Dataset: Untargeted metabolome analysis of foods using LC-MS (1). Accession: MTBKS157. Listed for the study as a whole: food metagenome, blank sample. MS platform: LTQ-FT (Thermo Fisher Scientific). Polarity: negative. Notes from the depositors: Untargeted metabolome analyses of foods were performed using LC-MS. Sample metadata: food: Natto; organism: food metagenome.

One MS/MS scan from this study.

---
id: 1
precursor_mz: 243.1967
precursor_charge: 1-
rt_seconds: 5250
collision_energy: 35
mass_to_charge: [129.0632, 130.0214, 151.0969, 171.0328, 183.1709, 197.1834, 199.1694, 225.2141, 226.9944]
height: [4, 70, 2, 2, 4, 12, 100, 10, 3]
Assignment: Ion formula C14H27O3-; adduct and structure open.
